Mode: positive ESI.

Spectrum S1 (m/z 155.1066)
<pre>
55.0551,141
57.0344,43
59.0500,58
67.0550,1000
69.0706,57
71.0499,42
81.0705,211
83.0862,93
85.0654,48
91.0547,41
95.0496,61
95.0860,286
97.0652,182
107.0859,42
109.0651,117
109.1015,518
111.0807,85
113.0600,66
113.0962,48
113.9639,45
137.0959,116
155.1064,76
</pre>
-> C9H15O2+; most likely C9H14O2 as [M+H]+. No structure assigned. Confidence 0.81. Eluted at 14.0 min.
Candidates for C9H14O2 [M+H]+, with the chance of each: 5-pent-1-enyloxolan-2-one, CCCC=CC1CCC(=O)O1, p=21% | not listed, p=79%
Fragment ions: 155.1064 C9H15O2+ precursor | 137.0959 C9H13O+ (H2O lost) | 113.0962 C7H13O+ (C2H2O lost) | 113.0600 C6H9O2+ (C3H6 lost) | 111.0807 C7H11O+ (C2H4O lost) | 109.1015 C8H13+ (CH2O2 lost) | 109.0651 C7H9O+ (C2H6O lost) | 107.0859 C8H11+ (CH4O2 lost) | 97.0652 C6H9O+ (C3H6O lost) | 95.0860 C7H11+ (C2H4O2 lost) | 95.0496 C6H7O+ (C3H8O lost) | 91.0547 C7H7+ (C2H8O2 lost) | 85.0654 C5H9O+ (C4H6O lost) | 83.0862 C6H11+ (C3H4O2 lost) | 81.0705 C6H9+ (C3H6O2 lost) | 71.0499 C4H7O+ (C5H8O lost) | 69.0706 C5H9+ (C4H6O2 lost) | 67.0550 C5H7+ (C4H8O2 lost) | 59.0500 C3H7O+ (C6H8O lost) | 57.0344 C3H5O+ (C6H10O lost) | 55.0551 C4H7+

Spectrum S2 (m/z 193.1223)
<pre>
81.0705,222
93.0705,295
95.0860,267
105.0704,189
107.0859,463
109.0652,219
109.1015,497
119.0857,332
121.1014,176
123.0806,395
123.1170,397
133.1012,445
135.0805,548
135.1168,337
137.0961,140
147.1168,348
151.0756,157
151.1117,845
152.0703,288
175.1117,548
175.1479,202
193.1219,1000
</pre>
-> Composition C12H17O2+; not identified further. Confidence 1.00. Eluted at 14.1 min.
Fragment ions: 193.1219 C12H17O2+ precursor | 175.1117 C12H15O+ (H2O lost) | 151.1117 C10H15O+ (C2H2O lost) | 151.0756 C9H11O2+ (C3H6 lost) | 147.1168 C11H15+ (CH2O2 lost) | 137.0961 C9H13O+ (C3H4O lost) | 135.1168 C10H15+ (C2H2O2 lost) | 135.0805 C9H11O+ (C3H6O lost) | 123.1170 C9H15+ (C3H2O2 lost) | 119.0857 C9H11+ (C3H6O2 lost) | 109.1015 C8H13+ (C4H4O2 lost) | 109.0652 C7H9O+ (C5H8O lost) | 107.0859 C8H11+ (C4H6O2 lost) | 105.0704 C8H9+ (C4H8O2 lost) | 95.0860 C7H11+ (C5H6O2 lost) | 93.0705 C7H9+ | 81.0705 C6H9+

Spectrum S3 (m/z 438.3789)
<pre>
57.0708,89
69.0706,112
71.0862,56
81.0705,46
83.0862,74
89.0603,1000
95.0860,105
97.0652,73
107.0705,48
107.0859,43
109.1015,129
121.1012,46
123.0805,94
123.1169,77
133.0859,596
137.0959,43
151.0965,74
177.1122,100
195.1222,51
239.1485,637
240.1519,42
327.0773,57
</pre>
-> C23H52NO6+; most likely C23H48O6 as [M+NH4]+. No structure assigned. Class: Organooxygen compounds. Confidence 0.90. Eluted at 14.0 min.
Candidates for C23H48O6 [M+NH4]+, with the chance of each: 2-[2-[2-[2-(2-tridecoxyethoxy)ethoxy]ethoxy]ethoxy]ethanol, CCCCCCCCCCCCCOCCOCCOCCOCCOCCO, p=30% | not listed, p=70%
Fragment ions: 239.1485 C10H23O6+ | 151.0965 C6H15O4+ | 137.0959 C9H13O+ | 123.1169 C9H15+ | 109.1015 C8H13+ | 107.0859 C8H11+ | 107.0705 C4H11O3+ | 97.0652 C6H9O+ | 95.0860 C7H11+ | 83.0862 C6H11+ | 81.0705 C6H9+ | 71.0862 C5H11+ | 69.0706 C5H9+ | 57.0708 C4H9+

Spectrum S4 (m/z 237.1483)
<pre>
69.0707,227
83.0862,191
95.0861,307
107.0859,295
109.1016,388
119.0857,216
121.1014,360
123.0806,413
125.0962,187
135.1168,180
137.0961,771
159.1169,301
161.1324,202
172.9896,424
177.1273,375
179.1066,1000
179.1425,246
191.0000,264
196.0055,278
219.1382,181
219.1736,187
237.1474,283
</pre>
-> C14H21O3+; most likely C14H20O3 as [M+H]+. No structure assigned. Confidence 0.92. Eluted at 14.1 min.
Fragment ions: 237.1474 C14H21O3+ precursor | 219.1382 C14H19O2+ (H2O lost) | 179.1066 C11H15O2+ (C3H6O lost) | 177.1273 C12H17O+ (C2H4O2 lost) | 161.1324 C12H17+ (C2H4O3 lost) | 159.1169 C12H15+ (C2H6O3 lost) | 137.0961 C9H13O+ | 135.1168 C10H15+ | 125.0962 C8H13O+ | 119.0857 C9H11+ | 109.1016 C8H13+ | 107.0859 C8H11+ | 95.0861 C7H11+ | 83.0862 C6H11+ | 69.0707 C5H9+

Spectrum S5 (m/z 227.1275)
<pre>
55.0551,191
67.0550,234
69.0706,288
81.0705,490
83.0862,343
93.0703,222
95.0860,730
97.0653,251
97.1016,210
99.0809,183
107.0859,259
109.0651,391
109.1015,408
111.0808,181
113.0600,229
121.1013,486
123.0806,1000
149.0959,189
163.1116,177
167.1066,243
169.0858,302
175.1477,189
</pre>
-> C12H19O4+; most likely C12H18O4 as [M+H]+. No structure assigned. Confidence 0.93. Eluted at 14.0 min.
Fragment ions: 169.0858 C9H13O3+ (C3H6O lost) | 167.1066 C10H15O2+ (C2H4O2 lost) | 163.1116 C11H15O+ (CH2O2 + H2O lost) | 149.0959 C10H13O+ (C2H6O3 lost) | 113.0600 C6H9O2+ | 111.0808 C7H11O+ | 109.1015 C8H13+ | 109.0651 C7H9O+ | 107.0859 C8H11+ | 99.0809 C6H11O+ | 97.1016 C7H13+ | 97.0653 C6H9O+ | 95.0860 C7H11+ | 93.0703 C7H9+ | 83.0862 C6H11+ | 81.0705 C6H9+ | 69.0706 C5H9+ | 67.0550 C5H7+ | 55.0551 C4H7+

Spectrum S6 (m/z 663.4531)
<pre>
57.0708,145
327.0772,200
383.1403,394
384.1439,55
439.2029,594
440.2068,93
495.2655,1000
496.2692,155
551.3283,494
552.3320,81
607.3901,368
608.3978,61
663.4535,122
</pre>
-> [M+H]+ of Tris(2,4-di-tert-butylphenyl)phosphate (C42H63O4P); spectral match. CC(C)(C)c1ccc(OP(=O)(Oc2ccc(C(C)(C)C)cc2C(C)(C)C)Oc2ccc(C(C)(C)C)cc2C(C)(C)C)c(C(C)(C)C)c1. Eluted at 14.1 min.
Fragment ions: 663.4535 C42H64O4P+ precursor | 607.3901 C38H56O4P+ (C4H8 lost) | 551.3283 C34H48O4P+ | 495.2655 C30H40O4P+ | 439.2029 C26H32O4P+ | 383.1403 C22H24O4P+ | 327.0772 C18H16O4P+

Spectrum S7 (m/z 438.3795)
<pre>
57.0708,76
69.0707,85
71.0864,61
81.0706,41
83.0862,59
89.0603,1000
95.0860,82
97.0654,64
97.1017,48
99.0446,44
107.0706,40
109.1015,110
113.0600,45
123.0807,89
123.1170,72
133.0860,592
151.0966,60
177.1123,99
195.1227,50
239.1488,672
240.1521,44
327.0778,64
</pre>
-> C23H52NO6+; most likely C23H48O6 as [M+NH4]+. No structure assigned. Class: Organooxygen compounds. Confidence 0.91. Eluted at 14.2 min.
Candidates for C23H48O6 [M+NH4]+, with the chance of each: 2-[2-[2-[2-(2-tridecoxyethoxy)ethoxy]ethoxy]ethoxy]ethanol, CCCCCCCCCCCCCOCCOCCOCCOCCOCCO, p=30% | not listed, p=70%
Fragment ions: 239.1488 C10H23O6+ | 195.1227 C8H19O5+ | 151.0966 C6H15O4+ | 123.1170 C9H15+ | 113.0600 C6H9O2+ | 109.1015 C8H13+ | 99.0446 C5H7O2+ | 97.1017 C7H13+ | 97.0654 C6H9O+ | 95.0860 C7H11+ | 83.0862 C6H11+ | 81.0706 C6H9+ | 71.0864 C5H11+ | 69.0707 C5H9+ | 57.0708 C4H9+

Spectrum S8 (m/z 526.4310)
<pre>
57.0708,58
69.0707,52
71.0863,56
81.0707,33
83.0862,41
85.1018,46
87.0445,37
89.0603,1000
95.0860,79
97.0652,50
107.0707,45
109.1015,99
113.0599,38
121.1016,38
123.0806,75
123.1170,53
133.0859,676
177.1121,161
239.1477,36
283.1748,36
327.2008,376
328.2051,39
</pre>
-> C27H60NO8+; most likely C27H56O8 as [M+NH4]+. No structure assigned. Confidence 0.94. Eluted at 14.0 min.
Candidates for C27H56O8 [M+NH4]+, with the chance of each: CCCCCCCCCCCCCOCCOCCOCCOCCOCCOCCOCCO, p=19% | CCCCCCCCCCCC(C)OCCOCCOCCOCCOCCOCCOCCO (in silico), p=10% | not listed, p=71%
Fragment ions: 327.2008 C14H31O8+ | 123.1170 C9H15+ | 109.1015 C8H13+ | 107.0707 C4H11O3+ | 97.0652 C6H9O+ | 95.0860 C7H11+ | 85.1018 C6H13+ | 83.0862 C6H11+ | 71.0863 C5H11+ | 69.0707 C5H9+ | 57.0708 C4H9+

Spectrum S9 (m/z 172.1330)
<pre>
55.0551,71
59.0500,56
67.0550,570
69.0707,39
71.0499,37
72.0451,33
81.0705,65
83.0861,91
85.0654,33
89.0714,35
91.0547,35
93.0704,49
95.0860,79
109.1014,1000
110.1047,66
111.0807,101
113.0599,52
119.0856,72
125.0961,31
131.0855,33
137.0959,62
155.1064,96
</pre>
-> Composition C9H18NO2+; not identified further. Confidence 1.00. Eluted at 14.1 min.
Fragment ions: 155.1064 C9H15O2+ (NH3 lost) | 137.0959 C9H13O+ (H2O + NH3 lost) | 119.0856 C9H11+ (2 H2O + NH3 lost) | 113.0599 C6H9O2+ (C3H9N lost) | 111.0807 C7H11O+ (C2H7NO lost) | 109.1014 C8H13+ (CH5NO2 lost) | 95.0860 C7H11+ (C2H7NO2 lost) | 93.0704 C7H9+ (C2H9NO2 lost) | 83.0861 C6H11+ (C3H7NO2 lost) | 81.0705 C6H9+ (C3H9NO2 lost) | 67.0550 C5H7+ | 59.0500 C3H7O+ | 55.0551 C4H7+

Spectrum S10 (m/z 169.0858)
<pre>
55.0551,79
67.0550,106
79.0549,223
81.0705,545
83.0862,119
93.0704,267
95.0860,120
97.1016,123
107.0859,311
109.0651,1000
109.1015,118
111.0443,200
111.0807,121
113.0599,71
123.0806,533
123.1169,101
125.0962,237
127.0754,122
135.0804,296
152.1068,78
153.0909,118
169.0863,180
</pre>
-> Composition C9H13O3+; not identified further. Confidence 0.99. Eluted at 14.0 min.
Fragment ions: 169.0863 C9H13O3+ precursor | 127.0754 C7H11O2+ (C2H2O lost) | 125.0962 C8H13O+ (CO2 lost) | 113.0599 C6H9O2+ (C3H4O lost) | 111.0807 C7H11O+ (C2H2O2 lost) | 111.0443 C6H7O2+ (C3H6O lost) | 109.0651 C7H9O+ (C2H4O2 lost) | 107.0859 C8H11+ (CH2O3 lost) | 97.1016 C7H13+ (C2O3 lost) | 95.0860 C7H11+ (C2H2O3 lost) | 93.0704 C7H9+ (C2H4O3 lost) | 83.0862 C6H11+ (C3H2O3 lost) | 81.0705 C6H9+ (C3H4O3 lost) | 79.0549 C6H7+ (C3H6O3 lost) | 67.0550 C5H7+ | 55.0551 C4H7+

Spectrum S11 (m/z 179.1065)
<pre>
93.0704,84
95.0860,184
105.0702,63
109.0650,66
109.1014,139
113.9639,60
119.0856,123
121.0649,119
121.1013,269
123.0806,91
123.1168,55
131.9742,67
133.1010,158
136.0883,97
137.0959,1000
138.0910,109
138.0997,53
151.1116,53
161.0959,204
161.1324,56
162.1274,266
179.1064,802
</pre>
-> Composition C11H15O2+; not identified further. Confidence 1.00. Eluted at 14.0 min.
Fragment ions: 179.1064 C11H15O2+ precursor | 161.0959 C11H13O+ (H2O lost) | 151.1116 C10H15O+ (CO lost) | 137.0959 C9H13O+ (C2H2O lost) | 123.1168 C9H15+ (C2O2 lost) | 121.0649 C8H9O+ (C3H6O lost) | 119.0856 C9H11+ (C2H4O2 lost) | 109.1014 C8H13+ (C3H2O2 lost) | 109.0650 C7H9O+ (C4H6O lost) | 105.0702 C8H9+ (C3H6O2 lost) | 95.0860 C7H11+ (C4H4O2 lost) | 93.0704 C7H9+ (C4H6O2 lost)

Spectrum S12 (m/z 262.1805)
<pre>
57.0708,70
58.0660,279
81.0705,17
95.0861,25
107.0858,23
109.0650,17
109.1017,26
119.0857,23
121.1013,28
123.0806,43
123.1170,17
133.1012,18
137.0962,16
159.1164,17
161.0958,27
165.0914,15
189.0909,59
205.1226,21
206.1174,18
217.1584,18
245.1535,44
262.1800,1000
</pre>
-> Composition C16H24NO2+; not identified further. Confidence 0.98. Eluted at 14.2 min.
Fragment ions: 262.1800 C16H24NO2+ precursor | 245.1535 C16H21O2+ (NH3 lost) | 217.1584 C15H21O+ (CH3NO lost) | 206.1174 C12H16NO2+ (C4H8 lost) | 205.1226 C13H17O2+ (C3H7N lost) | 189.0909 C12H13O2+ (C4H11N lost) | 165.0914 C10H13O2+ (C6H11N lost) | 161.0958 C11H13O+ | 137.0962 C9H13O+ | 123.1170 C9H15+ | 119.0857 C9H11+ | 109.1017 C8H13+ | 109.0650 C7H9O+ | 107.0858 C8H11+ | 95.0861 C7H11+ | 81.0705 C6H9+ | 58.0660 C3H8N+ | 57.0708 C4H9+

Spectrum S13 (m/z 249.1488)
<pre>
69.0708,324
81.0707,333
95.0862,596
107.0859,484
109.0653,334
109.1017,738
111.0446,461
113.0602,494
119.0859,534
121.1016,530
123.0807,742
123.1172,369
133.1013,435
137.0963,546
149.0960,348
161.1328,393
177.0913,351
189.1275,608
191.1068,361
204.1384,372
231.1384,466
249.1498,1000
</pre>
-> C15H21O3+; most likely C15H20O3 as [M+H]+. No structure assigned. Confidence 0.83. Eluted at 14.2 min.
Fragment ions: 249.1498 C15H21O3+ precursor | 231.1384 C15H19O2+ (H2O lost) | 191.1068 C12H15O2+ (C3H6O lost) | 189.1275 C13H17O+ (C2H4O2 lost) | 177.0913 C11H13O2+ (C4H8O lost) | 161.1328 C12H17+ (C3H4O3 lost) | 149.0960 C10H13O+ | 137.0963 C9H13O+ | 123.1172 C9H15+ | 119.0859 C9H11+ | 113.0602 C6H9O2+ | 111.0446 C6H7O2+ | 109.1017 C8H13+ | 109.0653 C7H9O+ | 107.0859 C8H11+ | 95.0862 C7H11+ | 81.0707 C6H9+ | 69.0708 C5H9+

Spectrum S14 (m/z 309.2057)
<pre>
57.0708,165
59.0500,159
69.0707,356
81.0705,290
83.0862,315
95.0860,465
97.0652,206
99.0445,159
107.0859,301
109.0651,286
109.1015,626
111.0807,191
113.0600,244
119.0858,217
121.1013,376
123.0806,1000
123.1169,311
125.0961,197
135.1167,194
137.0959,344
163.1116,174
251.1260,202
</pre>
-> Composition C18H29O4+; not identified further. Confidence 0.98. Eluted at 14.0 min.
Fragment ions: 163.1116 C11H15O+ | 137.0959 C9H13O+ | 135.1167 C10H15+ | 125.0961 C8H13O+ | 123.1169 C9H15+ | 119.0858 C9H11+ | 113.0600 C6H9O2+ | 111.0807 C7H11O+ | 109.1015 C8H13+ | 109.0651 C7H9O+ | 107.0859 C8H11+ | 99.0445 C5H7O2+ | 97.0652 C6H9O+ | 95.0860 C7H11+ | 83.0862 C6H11+ | 81.0705 C6H9+ | 69.0707 C5H9+ | 59.0500 C3H7O+ | 57.0708 C4H9+

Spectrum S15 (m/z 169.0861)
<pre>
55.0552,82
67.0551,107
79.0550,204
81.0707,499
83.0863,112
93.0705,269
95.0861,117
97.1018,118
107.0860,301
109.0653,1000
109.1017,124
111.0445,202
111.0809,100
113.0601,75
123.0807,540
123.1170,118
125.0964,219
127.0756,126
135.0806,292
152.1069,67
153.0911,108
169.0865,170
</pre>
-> Composition C9H13O3+; not identified further. Confidence 0.99. Eluted at 14.2 min.
Fragment ions: 169.0865 C9H13O3+ precursor | 127.0756 C7H11O2+ (C2H2O lost) | 125.0964 C8H13O+ (CO2 lost) | 113.0601 C6H9O2+ (C3H4O lost) | 111.0809 C7H11O+ (C2H2O2 lost) | 111.0445 C6H7O2+ (C3H6O lost) | 109.0653 C7H9O+ (C2H4O2 lost) | 107.0860 C8H11+ (CH2O3 lost) | 97.1018 C7H13+ (C2O3 lost) | 95.0861 C7H11+ (C2H2O3 lost) | 93.0705 C7H9+ (C2H4O3 lost) | 83.0863 C6H11+ (C3H2O3 lost) | 81.0707 C6H9+ (C3H4O3 lost) | 79.0550 C6H7+ (C3H6O3 lost) | 67.0551 C5H7+ | 55.0552 C4H7+

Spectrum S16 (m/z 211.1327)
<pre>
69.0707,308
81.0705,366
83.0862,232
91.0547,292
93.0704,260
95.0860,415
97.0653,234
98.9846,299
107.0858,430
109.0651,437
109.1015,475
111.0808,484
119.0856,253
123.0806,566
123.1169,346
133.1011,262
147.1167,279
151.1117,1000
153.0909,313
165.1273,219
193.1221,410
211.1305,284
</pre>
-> Composition C12H19O3+; not identified further. Confidence 1.00. Eluted at 13.9 min.
Fragment ions: 193.1221 C12H17O2+ (H2O lost) | 165.1273 C11H17O+ (CH2O2 lost) | 153.0909 C9H13O2+ (C3H6O lost) | 151.1117 C10H15O+ (C2H4O2 lost) | 147.1167 C11H15+ (CH2O2 + H2O lost) | 123.1169 C9H15+ (C3H4O3 lost) | 119.0856 C9H11+ (C3H8O3 lost) | 111.0808 C7H11O+ | 109.1015 C8H13+ | 109.0651 C7H9O+ | 107.0858 C8H11+ | 97.0653 C6H9O+ | 95.0860 C7H11+ | 93.0704 C7H9+ | 91.0547 C7H7+ | 83.0862 C6H11+ | 81.0705 C6H9+ | 69.0707 C5H9+

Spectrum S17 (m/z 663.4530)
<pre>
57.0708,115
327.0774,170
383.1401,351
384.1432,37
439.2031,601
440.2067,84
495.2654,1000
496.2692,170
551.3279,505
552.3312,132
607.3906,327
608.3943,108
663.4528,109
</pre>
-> Level 2: Tris(2,4-di-tert-butylphenyl)phosphate | C42H63O4P | [M+H]+ | CC(C)(C)c1ccc(OP(=O)(Oc2ccc(C(C)(C)C)cc2C(C)(C)C)Oc2ccc(C(C)(C)C)cc2C(C)(C)C)c(C(C)(C)C)c1. Eluted at 13.9 min.
Fragment ions: 663.4528 C42H64O4P+ precursor | 607.3906 C38H56O4P+ (C4H8 lost) | 551.3279 C34H48O4P+ | 495.2654 C30H40O4P+ | 439.2031 C26H32O4P+ | 383.1401 C22H24O4P+ | 327.0774 C18H16O4P+

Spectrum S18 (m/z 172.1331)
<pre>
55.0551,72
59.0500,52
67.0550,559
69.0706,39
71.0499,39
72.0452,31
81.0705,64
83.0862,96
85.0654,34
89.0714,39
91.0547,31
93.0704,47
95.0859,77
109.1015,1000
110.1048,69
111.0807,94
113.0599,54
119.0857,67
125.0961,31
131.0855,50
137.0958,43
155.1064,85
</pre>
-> Composition C9H18NO2+; not identified further. Confidence 1.00. Eluted at 13.9 min.
Fragment ions: 155.1064 C9H15O2+ (NH3 lost) | 137.0958 C9H13O+ (H2O + NH3 lost) | 119.0857 C9H11+ (2 H2O + NH3 lost) | 113.0599 C6H9O2+ (C3H9N lost) | 111.0807 C7H11O+ (C2H7NO lost) | 109.1015 C8H13+ (CH5NO2 lost) | 95.0859 C7H11+ (C2H7NO2 lost) | 93.0704 C7H9+ (C2H9NO2 lost) | 83.0862 C6H11+ (C3H7NO2 lost) | 81.0705 C6H9+ (C3H9NO2 lost) | 67.0550 C5H7+ | 59.0500 C3H7O+ | 55.0551 C4H7+

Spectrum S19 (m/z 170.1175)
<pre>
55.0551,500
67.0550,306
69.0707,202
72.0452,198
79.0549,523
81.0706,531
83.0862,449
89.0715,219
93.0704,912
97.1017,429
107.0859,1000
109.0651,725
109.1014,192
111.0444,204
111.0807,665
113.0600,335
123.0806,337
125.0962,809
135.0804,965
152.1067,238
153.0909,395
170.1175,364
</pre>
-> Composition C9H16NO2+; not identified further. Confidence 1.00. Eluted at 13.9 min.
Fragment ions: 170.1175 C9H16NO2+ precursor | 153.0909 C9H13O2+ (NH3 lost) | 152.1067 C9H14NO+ (H2O lost) | 135.0804 C9H11O+ (H2O + NH3 lost) | 125.0962 C8H13O+ (CH3NO lost) | 113.0600 C6H9O2+ (C3H7N lost) | 111.0807 C7H11O+ (C2H5NO lost) | 111.0444 C6H7O2+ (C3H9N lost) | 109.1014 C8H13+ (CH3NO2 lost) | 109.0651 C7H9O+ (C2H7NO lost) | 107.0859 C8H11+ (CH5NO2 lost) | 97.1017 C7H13+ (C2H3NO2 lost) | 93.0704 C7H9+ (C2H7NO2 lost) | 83.0862 C6H11+ (C3H5NO2 lost) | 81.0706 C6H9+ (C3H7NO2 lost) | 79.0549 C6H7+ (C3H9NO2 lost) | 72.0452 C3H6NO+ (C6H10O lost) | 69.0707 C5H9+ | 67.0550 C5H7+ | 55.0551 C4H7+

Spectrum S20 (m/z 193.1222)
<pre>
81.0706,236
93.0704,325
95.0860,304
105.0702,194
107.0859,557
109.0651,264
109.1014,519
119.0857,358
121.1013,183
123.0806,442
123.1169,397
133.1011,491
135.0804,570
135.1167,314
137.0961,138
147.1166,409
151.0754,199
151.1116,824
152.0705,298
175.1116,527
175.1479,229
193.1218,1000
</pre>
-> Composition C12H17O2+; not identified further. Confidence 1.00. Eluted at 13.9 min.
Fragment ions: 193.1218 C12H17O2+ precursor | 175.1116 C12H15O+ (H2O lost) | 151.1116 C10H15O+ (C2H2O lost) | 151.0754 C9H11O2+ (C3H6 lost) | 147.1166 C11H15+ (CH2O2 lost) | 137.0961 C9H13O+ (C3H4O lost) | 135.1167 C10H15+ (C2H2O2 lost) | 135.0804 C9H11O+ (C3H6O lost) | 123.1169 C9H15+ (C3H2O2 lost) | 119.0857 C9H11+ (C3H6O2 lost) | 109.1014 C8H13+ (C4H4O2 lost) | 109.0651 C7H9O+ (C5H8O lost) | 107.0859 C8H11+ (C4H6O2 lost) | 105.0702 C8H9+ (C4H8O2 lost) | 95.0860 C7H11+ (C5H6O2 lost) | 93.0704 C7H9+ | 81.0706 C6H9+

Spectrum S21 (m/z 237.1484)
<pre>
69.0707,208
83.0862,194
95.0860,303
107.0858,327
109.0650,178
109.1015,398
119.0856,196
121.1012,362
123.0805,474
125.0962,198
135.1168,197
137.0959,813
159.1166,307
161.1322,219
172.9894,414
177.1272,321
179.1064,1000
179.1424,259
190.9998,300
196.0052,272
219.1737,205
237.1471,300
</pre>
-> C14H21O3+; most likely C14H20O3 as [M+H]+. No structure assigned. Confidence 0.92. Eluted at 13.9 min.
Fragment ions: 237.1471 C14H21O3+ precursor | 179.1064 C11H15O2+ (C3H6O lost) | 177.1272 C12H17O+ (C2H4O2 lost) | 161.1322 C12H17+ (C2H4O3 lost) | 159.1166 C12H15+ (C2H6O3 lost) | 137.0959 C9H13O+ | 135.1168 C10H15+ | 125.0962 C8H13O+ | 119.0856 C9H11+ | 109.1015 C8H13+ | 109.0650 C7H9O+ | 107.0858 C8H11+ | 95.0860 C7H11+ | 83.0862 C6H11+ | 69.0707 C5H9+

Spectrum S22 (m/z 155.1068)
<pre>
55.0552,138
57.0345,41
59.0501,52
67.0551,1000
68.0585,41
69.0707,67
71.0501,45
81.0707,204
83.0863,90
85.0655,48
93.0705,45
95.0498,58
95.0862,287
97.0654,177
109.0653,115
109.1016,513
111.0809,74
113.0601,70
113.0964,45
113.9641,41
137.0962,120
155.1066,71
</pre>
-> C9H15O2+; most likely C9H14O2 as [M+H]+. No structure assigned. Confidence 0.81. Eluted at 14.2 min.
Candidates for C9H14O2 [M+H]+, with the chance of each: 5-pent-1-enyloxolan-2-one, CCCC=CC1CCC(=O)O1, p=21% | not listed, p=79%
Fragment ions: 155.1066 C9H15O2+ precursor | 137.0962 C9H13O+ (H2O lost) | 113.0964 C7H13O+ (C2H2O lost) | 113.0601 C6H9O2+ (C3H6 lost) | 111.0809 C7H11O+ (C2H4O lost) | 109.1016 C8H13+ (CH2O2 lost) | 109.0653 C7H9O+ (C2H6O lost) | 97.0654 C6H9O+ (C3H6O lost) | 95.0862 C7H11+ (C2H4O2 lost) | 95.0498 C6H7O+ (C3H8O lost) | 93.0705 C7H9+ (C2H6O2 lost) | 85.0655 C5H9O+ (C4H6O lost) | 83.0863 C6H11+ (C3H4O2 lost) | 81.0707 C6H9+ (C3H6O2 lost) | 71.0501 C4H7O+ (C5H8O lost) | 69.0707 C5H9+ (C4H6O2 lost) | 67.0551 C5H7+ (C4H8O2 lost) | 59.0501 C3H7O+ (C6H8O lost) | 57.0345 C3H5O+ (C6H10O lost) | 55.0552 C4H7+

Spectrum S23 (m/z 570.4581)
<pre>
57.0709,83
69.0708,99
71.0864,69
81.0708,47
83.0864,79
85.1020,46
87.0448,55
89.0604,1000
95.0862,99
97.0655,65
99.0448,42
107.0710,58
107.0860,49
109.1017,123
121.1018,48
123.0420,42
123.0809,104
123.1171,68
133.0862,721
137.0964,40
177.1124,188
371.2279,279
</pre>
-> C29H64NO9+; most likely C29H60O9 as [M+NH4]+. No structure assigned. Class: Organooxygen compounds. Confidence 0.91. Eluted at 14.2 min.
Candidates for C29H60O9 [M+NH4]+, with the chance of each: CCCCCCCCCCCC(C)OCCOCCOCCOCCOCCOCCOCCOCCO, p=26% | CCCCCCCCCCCCCOCCOCCOCCOCCOCCOCCOCCOCCO, p=14% | CCCCCCCCCCC(CC)OCCOCCOCCOCCOCCOCCOCCOCCO (in silico), p=4% | CCCCCCC(CCCCCC)OCCOCCOCCOCCOCCOCCOCCOCCO (in silico), p=3% | not listed, p=53%
Fragment ions: 371.2279 C16H35O9+ | 177.1124 C8H17O4+ | 137.0964 C9H13O+ | 123.1171 C9H15+ | 109.1017 C8H13+ | 107.0860 C8H11+ | 107.0710 C4H11O3+ | 99.0448 C5H7O2+ | 97.0655 C6H9O+ | 95.0862 C7H11+ | 89.0604 C4H9O2+ | 87.0448 C4H7O2+ | 85.1020 C6H13+ | 83.0864 C6H11+ | 81.0708 C6H9+ | 71.0864 C5H11+ | 69.0708 C5H9+ | 57.0709 C4H9+

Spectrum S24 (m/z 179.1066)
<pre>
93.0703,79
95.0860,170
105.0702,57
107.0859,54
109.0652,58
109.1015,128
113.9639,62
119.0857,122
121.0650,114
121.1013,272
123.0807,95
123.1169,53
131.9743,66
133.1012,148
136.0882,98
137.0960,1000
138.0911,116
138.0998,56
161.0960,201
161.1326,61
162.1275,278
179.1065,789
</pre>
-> Composition C11H15O2+; not identified further. Confidence 1.00. Eluted at 13.8 min.
Fragment ions: 179.1065 C11H15O2+ precursor | 161.0960 C11H13O+ (H2O lost) | 137.0960 C9H13O+ (C2H2O lost) | 123.1169 C9H15+ (C2O2 lost) | 121.0650 C8H9O+ (C3H6O lost) | 119.0857 C9H11+ (C2H4O2 lost) | 109.1015 C8H13+ (C3H2O2 lost) | 109.0652 C7H9O+ (C4H6O lost) | 107.0859 C8H11+ (C3H4O2 lost) | 105.0702 C8H9+ (C3H6O2 lost) | 95.0860 C7H11+ (C4H4O2 lost) | 93.0703 C7H9+ (C4H6O2 lost)

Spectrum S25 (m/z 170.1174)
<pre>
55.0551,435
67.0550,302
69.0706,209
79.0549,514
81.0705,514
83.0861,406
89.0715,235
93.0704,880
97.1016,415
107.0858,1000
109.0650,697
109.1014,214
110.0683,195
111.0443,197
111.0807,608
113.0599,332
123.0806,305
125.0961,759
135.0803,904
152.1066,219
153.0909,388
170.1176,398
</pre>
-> Composition C9H16NO2+; not identified further. Confidence 1.00. Eluted at 14.1 min.
Fragment ions: 170.1176 C9H16NO2+ precursor | 153.0909 C9H13O2+ (NH3 lost) | 152.1066 C9H14NO+ (H2O lost) | 135.0803 C9H11O+ (H2O + NH3 lost) | 125.0961 C8H13O+ (CH3NO lost) | 113.0599 C6H9O2+ (C3H7N lost) | 111.0807 C7H11O+ (C2H5NO lost) | 111.0443 C6H7O2+ (C3H9N lost) | 109.1014 C8H13+ (CH3NO2 lost) | 109.0650 C7H9O+ (C2H7NO lost) | 107.0858 C8H11+ (CH5NO2 lost) | 97.1016 C7H13+ (C2H3NO2 lost) | 93.0704 C7H9+ (C2H7NO2 lost) | 83.0861 C6H11+ (C3H5NO2 lost) | 81.0705 C6H9+ (C3H7NO2 lost) | 79.0549 C6H7+ (C3H9NO2 lost) | 69.0706 C5H9+ | 67.0550 C5H7+ | 55.0551 C4H7+

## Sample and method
Listed for the study as a whole: Synechococcus, environmental samples
MS platform: Q Exactive
Method: Pos mode, MS2
Title: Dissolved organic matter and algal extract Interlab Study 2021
